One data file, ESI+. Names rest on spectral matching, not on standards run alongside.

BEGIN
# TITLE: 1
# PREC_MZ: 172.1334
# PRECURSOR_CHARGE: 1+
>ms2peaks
1. 154.123|999 C9H16NO+ (H2O lost)
2. 172.133|571 precursor
3. 137.096|375 C9H13O+ (H2O + NH3 lost)
4. 155.126|104
5. 119.086|77 C9H11+ (2 H2O + NH3 lost)
6. 95.086|65 C7H11+ (C2H7NO2 lost)
7. 155.107|54 C9H15O2+ (NH3 lost)
8. 100.112|52
9. 55.018|46 C3H3O+ (C6H15NO lost)
10. 138.100|38
11. 109.101|36 C8H13+ (CH5NO2 lost)
END
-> Putatively gabapentin (C9H17NO2, [M+H]+): NCC1(CC(=O)O)CCCCC1 No standard was run, so an isomer is possible. Class: Carboxylic acids and derivatives. Observed at 201 s.

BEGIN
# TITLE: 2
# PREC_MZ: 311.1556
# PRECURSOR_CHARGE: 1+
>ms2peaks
1. 109.045|999 C7H6F+
2. 311.156|641 precursor
3. 262.103|508 C18H13FN+ (CH7NO lost)
4. 116.050|170
5. 293.145|150 C19H18FN2+ (H2O lost)
6. 234.071|108 C16H9FN+ (C3H11NO lost)
7. 263.106|102
8. 110.048|76
9. 247.079|44
10. 280.113|42
11. 166.065|41 C12H8N+ (C7H12FNO lost)
12. 294.148|38
13. 156.012|37
14. 156.076|33
END
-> Tentative: N-desmethyl-citalopram (C19H19FN2O, [M+H]+), N(C)CCCC1(c2ccc(F)cc2)OCc2cc(C#N)ccc21, or a close isomer. Observed at 203 s.

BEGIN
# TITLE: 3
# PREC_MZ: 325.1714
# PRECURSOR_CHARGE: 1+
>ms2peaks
1. 325.171|999 precursor
2. 109.045|859 C7H6F+ fluorobenzyl
3. 262.103|378 C18H13FN+ (C2H9NO lost)
4. 116.050|121 C8H6N+
5. 234.072|87
6. 263.106|77
7. 110.048|65
8. 58.066|65 C3H8N+ dimethyliminium
9. 166.065|52 C12H8N+ (C8H14FNO lost)
10. 280.113|40 C18H15FNO+ (C2H7N lost)
11. 247.079|39
12. 307.161|31 C20H20FN2+ (H2O lost)
13. 156.081|29 C11H10N+ (C9H12FNO lost)
END
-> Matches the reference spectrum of Citalopram. Formula C20H21FN2O, ion [M+H]+, structure CN(C)CCCC1(c2ccc(F)cc2)OCc2cc(C#N)ccc21. Observed at 206 s.

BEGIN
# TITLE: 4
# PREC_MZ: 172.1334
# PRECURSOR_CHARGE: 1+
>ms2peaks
1. 154.123|999 C9H16NO+ (H2O lost)
2. 172.133|595 precursor
3. 137.096|369 C9H13O+ (H2O + NH3 lost)
4. 155.126|98
5. 119.086|79 C9H11+ (2 H2O + NH3 lost)
6. 95.086|62 C7H11+ (C2H7NO2 lost)
7. 100.112|49
8. 155.107|47 C9H15O2+ (NH3 lost)
9. 55.018|41 C3H3O+ (C6H15NO lost)
10. 109.101|36 C8H13+ (CH5NO2 lost)
11. 138.100|33
END
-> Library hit: gabapentin; C9H17NO2; [M+H]+; NCC1(CC(=O)O)CCCCC1. Observed at 212 s.

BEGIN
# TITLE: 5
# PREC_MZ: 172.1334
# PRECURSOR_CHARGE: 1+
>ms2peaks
1. 154.123|999 C9H16NO+ (H2O lost)
2. 172.133|586 precursor
3. 137.097|368 C9H13O+ (H2O + NH3 lost)
4. 155.126|104
5. 119.086|73 C9H11+ (2 H2O + NH3 lost)
6. 95.086|65 C7H11+ (C2H7NO2 lost)
7. 100.112|58
8. 155.107|51 C9H15O2+ (NH3 lost)
9. 55.018|43 C3H3O+ (C6H15NO lost)
10. 138.100|38
11. 109.101|36 C8H13+ (CH5NO2 lost)
12. 142.147|35
END
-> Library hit: gabapentin; C9H17NO2; [M+H]+; NCC1(CC(=O)O)CCCCC1. Observed at 223 s.

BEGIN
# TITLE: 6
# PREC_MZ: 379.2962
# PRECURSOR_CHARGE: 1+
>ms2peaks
1. 379.296|999 precursor
2. 72.081|627 C4H10N+
3. 361.286|188 C22H37N2O2+ (H2O lost)
4. 95.086|149 C7H11+
5. 344.259|145 C22H34NO2+ (H2O + NH3 lost)
6. 362.269|142 C22H36NO3+ (NH3 lost)
7. 81.070|123 C6H9+
8. 263.082|110
9. 70.066|101 C4H8N+
10. 309.087|98
11. 67.055|88 C5H7+
12. 109.101|76 C8H13+
13. 245.190|62 C17H25O+ (C5H14N2O2 lost)
14. 93.070|60 C7H9+
15. 281.092|59
16. 119.086|56 C9H11+
17. 107.086|52 C8H11+
18. 255.175|45
19. 133.102|45 C10H13+
20. 113.060|45 C6H9O2+
21. 69.070|44 C5H9+
22. 121.101|44 C9H13+
23. 97.065|42 C6H9O+
24. 147.117|41 C11H15+
25. 165.092|39 C10H13O2+
26. 105.070|38 C8H9+
27. 194.118|37 C11H16NO2+ (C11H23NO lost)
28. 227.180|35
END
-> Ion C22H39N2O3+, likely [M+H]+ of C22H38N2O3; structure open. (p = 0.83). Observed at 229 s.

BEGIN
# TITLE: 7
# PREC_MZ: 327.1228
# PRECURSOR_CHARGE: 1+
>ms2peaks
1. 191.034|999 C10H7O4+ (C9H12O lost)
2. 309.112|699 C19H17O4+ (H2O lost)
3. 168.102|572
4. 179.034|530 C9H7O4+ (C10H12O lost)
5. 267.065|474 C16H11O4+ (C3H8O lost)
6. 194.028|451
7. 105.070|360 C8H9+
8. 182.118|271
9. 205.050|228 C11H9O4+ (C8H10O lost)
10. 282.059|173
11. 131.086|161 C10H11+ (C9H8O5 lost)
12. 114.055|147
13. 254.064|134
14. 310.117|125
15. 192.038|112
16. 91.054|107 C7H7+
17. 100.039|105
18. 116.071|92
19. 268.069|91
20. 128.144|85
21. 81.034|78 C5H5O+
22. 72.081|77
23. 119.086|67 C9H11+
24. 327.123|63 precursor
25. 175.076|61 C11H11O2+ (C8H8O3 lost)
26. 69.070|58 C5H9+
27. 196.098|57
28. 137.060|54 C8H9O2+ (C11H10O3 lost)
END
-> Ion C19H19O5+, likely [M+H]+ of C19H18O5; structure open. Likely class: Coumarins and derivatives. (p = 0.94). Observed at 230 s.
Possible structures for C19H18O5 [M+H]+ (probability): CC(O)CC(c1ccccc1)c1c(O)c2ccc(O)cc2oc1=O (in silico) 0.12; other 0.88

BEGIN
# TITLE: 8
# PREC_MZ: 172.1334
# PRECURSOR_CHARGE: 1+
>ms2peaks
1. 154.123|999 C9H16NO+ (H2O lost)
2. 172.133|581 precursor
3. 137.096|363 C9H13O+ (H2O + NH3 lost)
4. 155.126|98
5. 119.086|78 C9H11+ (2 H2O + NH3 lost)
6. 95.086|59 C7H11+ (C2H7NO2 lost)
7. 100.112|59
8. 155.107|51 C9H15O2+ (NH3 lost)
9. 55.018|39 C3H3O+ (C6H15NO lost)
10. 138.100|33
11. 109.101|31 C8H13+ (CH5NO2 lost)
12. 142.147|30
END
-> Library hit: gabapentin; C9H17NO2; [M+H]+; NCC1(CC(=O)O)CCCCC1. Belongs to Organic acids and derivatives / Carboxylic acids and derivatives. Observed at 234 s.

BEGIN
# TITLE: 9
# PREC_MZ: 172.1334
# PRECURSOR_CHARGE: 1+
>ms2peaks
1. 154.123|999 C9H16NO+ (H2O lost)
2. 172.133|587 precursor
3. 137.096|368 C9H13O+ (H2O + NH3 lost)
4. 155.126|95
5. 119.086|75 C9H11+ (2 H2O + NH3 lost)
6. 100.112|62
7. 95.086|56 C7H11+ (C2H7NO2 lost)
8. 155.107|52 C9H15O2+ (NH3 lost)
9. 55.018|39 C3H3O+ (C6H15NO lost)
10. 109.101|37 C8H13+ (CH5NO2 lost)
11. 138.100|35
END
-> [M+H]+, C9H17NO2, NCC1(CC(=O)O)CCCCC1, gabapentin [level 2]. Class: Carboxylic acids and derivatives. Observed at 244 s.

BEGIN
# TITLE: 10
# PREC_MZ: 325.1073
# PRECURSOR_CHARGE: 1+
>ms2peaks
1. 179.034|999 C9H7O4+ (C10H10O lost)
2. 267.065|458 C16H11O4+ (C3H6O lost)
3. 147.081|204 C10H11O+ (C9H6O4 lost)
4. 180.038|94
5. 109.045|72
6. 268.069|67
7. 325.107|61 precursor
8. 95.086|52 C7H11+
9. 81.070|42 C6H9+
10. 91.890|38
11. 307.097|36
12. 69.070|36
13. 95.049|36
END
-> The ion is C19H17O5+. Likely class: Coumarins and derivatives. (p = 1.00). Observed at 247 s.

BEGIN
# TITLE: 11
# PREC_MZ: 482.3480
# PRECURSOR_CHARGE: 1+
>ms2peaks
1. 411.290|999 C27H39O3+ (H9NO3 lost)
2. 429.300|439 C27H41O4+ (2 H2O + NH3 lost)
3. 412.293|407
4. 329.211|387
5. 145.101|332 C11H13+
6. 169.101|281 C13H13+
7. 365.284|260 C26H37O+ (CH11NO5 lost)
8. 283.205|245
9. 251.180|243 C19H23+
10. 447.311|232 C27H43O5+ (H2O + NH3 lost)
11. 95.086|190 C7H11+
12. 383.294|139 C26H39O2+ (CH9NO4 lost)
13. 183.118|134 C14H15+
14. 225.164|122 C17H21+
15. 159.117|114 C12H15+
16. 257.190|113 C18H25O+
17. 143.086|107 C11H11+
18. 121.101|106 C9H13+
19. 430.304|104
20. 253.195|103 C19H25+
21. 197.133|97 C15H17+
22. 109.101|96 C8H13+
23. 265.195|96 C20H25+
24. 81.070|94 C6H9+
25. 151.076|91 C9H11O2+
26. 303.196|91
27. 83.086|91 C6H11+
28. 113.096|89 C7H13O+
END
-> Ion C27H48NO6+, likely [M+NH4]+ of C27H44O6; structure open. Likely class: Steroids and steroid derivatives. (p = 0.94). Observed at 254 s.
Possible structures for C27H44O6 [M+NH4]+ (probability): Ecdysone, CC(C(O)CCC(C)(C)O)C1CCC2(O)C3=CC(=O)C4CC(O)C(O)CC4(C)C3CCC12C 0.15; Ponasterone A, CC(C)CCC(O)C(C)(O)C1CCC2(O)C3=CC(=O)C4CC(O)C(O)CC4(C)C3CCC12C 0.08; CC(=CCCC(C)C1CCC2C3C(O)CC4CC(O)CC(O)C4(C)C3CC(O)C12C)C(=O)O 0.03; other 0.74

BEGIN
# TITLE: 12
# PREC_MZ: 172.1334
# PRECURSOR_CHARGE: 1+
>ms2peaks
1. 154.123|999 C9H16NO+ (H2O lost)
2. 172.133|578 precursor
3. 137.097|356 C9H13O+ (H2O + NH3 lost)
4. 155.126|101
5. 119.086|72 C9H11+ (2 H2O + NH3 lost)
6. 100.112|65
7. 95.086|59 C7H11+ (C2H7NO2 lost)
8. 155.107|54 C9H15O2+ (NH3 lost)
9. 55.018|39 C3H3O+ (C6H15NO lost)
10. 109.101|37 C8H13+ (CH5NO2 lost)
11. 138.100|37
END
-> gabapentin, C9H17NO2, [M+H]+, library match (level 2). SMILES NCC1(CC(=O)O)CCCCC1 Isomers are not excluded. Belongs to Organic acids and derivatives / Carboxylic acids and derivatives. Observed at 255 s.

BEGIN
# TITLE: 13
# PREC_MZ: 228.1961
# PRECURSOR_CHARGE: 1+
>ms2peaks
1. 95.086|999 C7H11+ (C6H15NO2 lost)
2. 175.149|614 C13H19+ (2 H2O + NH3 lost)
3. 81.070|463 C6H9+ (C7H17NO2 lost)
4. 109.101|454 C8H13+ (C5H13NO2 lost)
5. 100.112|419 C6H14N+ (C7H12O2 lost)
6. 83.086|370 C6H11+ (C7H15NO2 lost)
7. 97.101|330 C7H13+ (C6H13NO2 lost)
8. 133.101|271 C10H13+ (C3H13NO2 lost)
9. 67.055|265 C5H7+ (C8H19NO2 lost)
10. 193.159|253 C13H21O+ (H2O + NH3 lost)
11. 55.055|232 C4H7+ (C9H19NO2 lost)
12. 119.086|230 C9H11+ (C4H15NO2 lost)
13. 147.117|229 C11H15+ (C2H11NO2 lost)
14. 69.070|184 C5H9+ (C8H17NO2 lost)
15. 93.070|161 C7H9+ (C6H17NO2 lost)
16. 154.123|148 C9H16NO+ (C4H10O lost)
17. 91.889|133
18. 228.196|115 precursor
19. 97.065|115 C6H9O+ (C7H17NO lost)
20. 209.165|110
21. 111.081|106 C7H11O+ (C6H15NO lost)
22. 107.086|106 C8H11+ (C5H15NO2 lost)
23. 151.148|102 C11H19+ (C2H7NO2 lost)
24. 105.070|101 C8H9+ (C5H17NO2 lost)
25. 71.049|92 C4H7O+ (C9H19NO lost)
26. 125.096|91 C8H13O+ (C5H13NO lost)
27. 211.170|89 C13H23O2+ (NH3 lost)
28. 101.116|88
END
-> The ion is C13H26NO2+. Likely class: Fatty Acyls. (p = 1.00). Observed at 257 s.

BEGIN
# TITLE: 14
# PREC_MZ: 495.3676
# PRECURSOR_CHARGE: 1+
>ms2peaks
1. 165.091|999 C10H13O2+
2. 205.123|349 C13H17O2+
3. 149.096|282 C10H13O+
4. 81.070|182 C6H9+
5. 95.086|162 C7H11+
6. 109.101|145 C8H13+
7. 166.095|134
8. 93.070|85 C7H9+
9. 123.117|74 C9H15+
10. 121.101|68 C9H13+
11. 149.133|65 C11H17+
12. 135.117|63 C10H15+
13. 206.126|54
14. 107.086|53 C8H11+
15. 191.107|52 C12H15O2+
16. 441.336|52 C29H45O3+ (3 H2O lost)
17. 69.070|51 C5H9+
18. 83.086|49 C6H11+
19. 119.086|49 C9H11+
20. 67.055|47 C5H7+
21. 203.108|41 C13H15O2+
22. 85.029|40 C4H5O2+
23. 189.128|40
24. 89.060|39
25. 99.081|38
26. 159.117|37
END
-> Ion C29H51O6+, likely [M+H]+ of C29H50O6; structure open. (p = 0.91). Observed at 263 s.

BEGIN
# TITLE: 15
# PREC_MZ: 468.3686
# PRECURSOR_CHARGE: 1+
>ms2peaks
1. 397.310|999 C27H41O2+ (H9NO3 lost)
2. 268.227|619 C16H30NO2+
3. 381.315|396
4. 398.314|367
5. 399.326|305
6. 415.322|212 C27H43O3+ (2 H2O + NH3 lost)
7. 109.101|208 C8H13+
8. 81.070|205 C6H9+
9. 166.123|190 C10H16NO+
10. 250.217|188 C16H28NO+
11. 417.337|188
12. 468.368|176 precursor
13. 159.117|167 C12H15+
14. 107.086|159 C8H11+
15. 95.086|154 C7H11+
16. 145.101|148 C11H13+
17. 213.164|147 C16H21+
18. 241.195|128 C18H25+
19. 133.102|127 C10H13+
20. 121.101|126 C9H13+
21. 253.195|121 C19H25+
22. 119.086|121 C9H11+
23. 269.231|114
24. 147.117|107 C11H15+
25. 97.101|103 C7H13+
26. 105.070|99 C8H9+
27. 173.133|97 C13H17+
28. 416.325|97
END
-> The ion is C27H50NO5+. Likely class: Steroids and steroid derivatives. (p = 0.99). Observed at 263 s.

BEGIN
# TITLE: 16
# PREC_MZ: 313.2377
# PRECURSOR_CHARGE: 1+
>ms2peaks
1. 277.217|999 C18H29O2+ (2 H2O lost)
2. 295.227|684 C18H31O3+ (H2O lost)
3. 121.101|525 C9H13+ (C9H20O4 lost)
4. 81.070|514 C6H9+
5. 95.086|483 C7H11+
6. 107.086|420 C8H11+
7. 93.070|366 C7H9+
8. 67.055|302 C5H7+
9. 69.070|297 C5H9+
10. 109.101|290 C8H13+
11. 229.086|286
12. 135.117|280 C10H15+ (C8H18O4 lost)
13. 147.117|259 C11H15+ (C7H18O4 lost)
14. 97.102|252 C7H13+
15. 133.102|252 C10H13+ (C8H20O4 lost)
16. 113.096|240 C7H13O+
17. 149.133|232 C11H17+ (C7H16O4 lost)
18. 85.101|231 C6H13+
19. 278.221|203
20. 259.206|195 C18H27O+ (3 H2O lost)
21. 99.081|193 C6H11O+
22. 119.086|189 C9H11+ (C9H22O4 lost)
23. 112.076|182
24. 165.128|176 C11H17O+ (C7H16O3 lost)
25. 71.086|174 C5H11+
26. 139.112|172 C9H15O+ (C9H18O3 lost)
27. 296.231|168
28. 57.071|162 C4H9+
END
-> The ion is C18H33O4+. (p = 1.00). Observed at 265 s.

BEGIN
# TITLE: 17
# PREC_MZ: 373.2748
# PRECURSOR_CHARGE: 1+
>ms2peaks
1. 355.264|999 C24H35O2+ (H2O lost)
2. 317.223|453
3. 178.033|423
4. 356.267|238
5. 305.259|195
6. 180.048|170
7. 107.086|158 C8H11+
8. 95.086|131 C7H11+
9. 81.070|127 C6H9+
10. 135.117|126 C10H15+
11. 318.226|116
12. 133.102|110 C10H13+
13. 147.117|108 C11H15+
14. 109.102|107 C8H13+
15. 119.086|104 C9H11+
16. 213.164|102 C16H21+ (C8H16O3 lost)
17. 121.102|96 C9H13+
18. 72.081|93
19. 199.149|91 C15H19+ (C9H18O3 lost)
20. 159.117|88 C12H15+
21. 93.070|88 C7H9+
22. 337.254|80 C24H33O+ (2 H2O lost)
23. 161.133|80 C12H17+
24. 215.180|79 C16H23+ (C8H14O3 lost)
25. 173.133|73 C13H17+
26. 237.149|72 C14H21O3+ (C10H16 lost)
27. 175.149|70 C13H19+ (C11H18O3 lost)
28. 319.240|70
END
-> The ion is C24H37O3+. Likely class: Steroids and steroid derivatives. (p = 0.95). Observed at 265 s.

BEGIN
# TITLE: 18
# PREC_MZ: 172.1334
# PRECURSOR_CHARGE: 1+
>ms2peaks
1. 154.123|999 C9H16NO+ (H2O lost)
2. 172.133|579 precursor
3. 137.097|360 C9H13O+ (H2O + NH3 lost)
4. 155.126|95
5. 119.086|82 C9H11+ (2 H2O + NH3 lost)
6. 100.112|77
7. 95.086|60 C7H11+ (C2H7NO2 lost)
8. 155.107|51 C9H15O2+ (NH3 lost)
9. 55.018|48 C3H3O+ (C6H15NO lost)
10. 109.101|34 C8H13+ (CH5NO2 lost)
11. 138.100|34
12. 142.147|32
END
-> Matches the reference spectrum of gabapentin. Formula C9H17NO2, ion [M+H]+, structure NCC1(CC(=O)O)CCCCC1. Compound class: Organic acids and derivatives / Carboxylic acids and derivatives. Observed at 266 s.

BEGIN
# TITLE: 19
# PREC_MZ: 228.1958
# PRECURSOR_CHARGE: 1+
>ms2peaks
1. 95.086|999 C7H11+ (C6H15NO2 lost)
2. 175.149|659 C13H19+ (2 H2O + NH3 lost)
3. 109.101|589 C8H13+ (C5H13NO2 lost)
4. 100.112|521 C6H14N+ (C7H12O2 lost)
5. 81.070|380 C6H9+ (C7H17NO2 lost)
6. 83.086|336 C6H11+ (C7H15NO2 lost)
7. 67.055|332 C5H7+ (C8H19NO2 lost)
8. 97.101|329 C7H13+ (C6H13NO2 lost)
9. 55.055|253 C4H7+ (C9H19NO2 lost)
10. 193.159|248 C13H21O+ (H2O + NH3 lost)
11. 69.070|242 C5H9+ (C8H17NO2 lost)
12. 154.123|212 C9H16NO+ (C4H10O lost)
13. 209.166|210
14. 147.117|209 C11H15+ (C2H11NO2 lost)
15. 119.086|208 C9H11+ (C4H15NO2 lost)
16. 149.133|167 C11H17+ (C2H9NO2 lost)
17. 101.116|163
18. 111.081|147 C7H11O+ (C6H15NO lost)
19. 107.086|131 C8H11+ (C5H15NO2 lost)
20. 97.065|130 C6H9O+ (C7H17NO lost)
21. 91.890|128
22. 105.070|122 C8H9+ (C5H17NO2 lost)
23. 121.101|119 C9H13+ (C4H13NO2 lost)
24. 93.070|113 C7H9+ (C6H17NO2 lost)
25. 163.965|112
26. 85.065|111 C5H9O+ (C8H17NO lost)
27. 133.102|108 C10H13+ (C3H13NO2 lost)
28. 151.112|104 C10H15O+ (C3H11NO lost)
END
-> The ion is C13H26NO2+. (p = 1.00). Observed at 269 s.

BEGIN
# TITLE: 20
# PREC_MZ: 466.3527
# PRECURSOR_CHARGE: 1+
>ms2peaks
1. 413.305|999 C27H41O3+ (2 H2O + NH3 lost)
2. 395.295|557 C27H39O2+ (H9NO3 lost)
3. 431.316|547 C27H43O4+ (H2O + NH3 lost)
4. 235.170|313 C15H23O2+
5. 414.309|289
6. 95.086|238 C7H11+
7. 287.201|230
8. 396.298|207
9. 165.092|201 C10H13O2+
10. 109.101|193 C8H13+
11. 159.117|193 C12H15+
12. 403.296|190
13. 107.086|181 C8H11+
14. 145.101|176 C11H13+
15. 133.101|166 C10H13+
16. 121.102|155 C9H13+
17. 147.117|150 C11H15+
18. 432.320|147
19. 377.284|142 C27H37O+ (H11NO4 lost)
20. 415.321|141
21. 97.101|131 C7H13+
22. 105.070|120 C8H9+
23. 143.086|118 C11H11+
24. 269.191|117
25. 280.134|117
26. 119.086|116 C9H11+
27. 81.070|115 C6H9+
28. 93.070|112 C7H9+
END
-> Ion C27H48NO5+, likely [M+NH4]+ of C27H44O5; structure open. (p = 0.96). Observed at 272 s.

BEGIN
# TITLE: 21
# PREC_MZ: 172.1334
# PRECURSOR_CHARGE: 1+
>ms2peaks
1. 154.123|999 C9H16NO+ (H2O lost)
2. 172.133|593 precursor
3. 137.097|373 C9H13O+ (H2O + NH3 lost)
4. 155.126|103
5. 119.086|76 C9H11+ (2 H2O + NH3 lost)
6. 100.112|60
7. 95.086|59 C7H11+ (C2H7NO2 lost)
8. 155.107|50 C9H15O2+ (NH3 lost)
9. 109.101|41 C8H13+ (CH5NO2 lost)
10. 55.018|36 C3H3O+ (C6H15NO lost)
11. 138.100|31
END
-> [M+H]+, C9H17NO2, NCC1(CC(=O)O)CCCCC1, gabapentin [level 2]. Class: Carboxylic acids and derivatives. Observed at 276 s.

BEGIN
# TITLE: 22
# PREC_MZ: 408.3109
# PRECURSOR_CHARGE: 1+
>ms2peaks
1. 309.258|999 C23H33+ (CH9NO4 lost)
2. 355.263|725 C24H35O2+ (2 H2O + NH3 lost)
3. 373.274|717 C24H37O3+ (H2O + NH3 lost)
4. 145.102|378 C11H13+
5. 310.261|261
6. 337.253|234 C24H33O+ (H9NO3 lost)
7. 374.277|220
8. 391.285|207 C24H39O4+ (NH3 lost)
9. 356.267|205
10. 149.133|156 C11H17+
11. 215.180|111 C16H23+ (C8H19NO4 lost)
12. 319.242|83
13. 201.164|71 C15H21+
14. 147.117|70 C11H15+
15. 338.256|69
16. 199.149|69 C15H19+
17. 213.164|64 C16H21+ (C8H21NO4 lost)
18. 245.154|62
19. 392.288|57
20. 107.086|56 C8H11+
21. 109.101|55 C8H13+
22. 81.070|51 C6H9+
23. 161.133|49 C12H17+
24. 95.086|44 C7H11+
25. 159.117|44 C12H15+
26. 227.180|43
27. 121.101|42 C9H13+
28. 327.269|41
END
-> Formula C24H38O4, ion [M+NH4]+. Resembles 12-Ketolithocholic acid (C12CCC3C(CC(=O)C4(C)C(C(C)CCC(=O)O)CCC34)C1(C)CCC(O)C2) but not peak for peak; possibly an isomer. Observed at 279 s.

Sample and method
Sample origin: Homo sapiens
Mass spectrometer: Q Exactive
Preparation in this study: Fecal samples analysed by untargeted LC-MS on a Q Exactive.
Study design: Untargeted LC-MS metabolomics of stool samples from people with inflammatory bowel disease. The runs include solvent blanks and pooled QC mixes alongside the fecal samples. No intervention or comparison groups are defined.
Clinical group: inflammatory bowel disease
Material: feces
Dataset: IBD Stool Samples Metabolomics
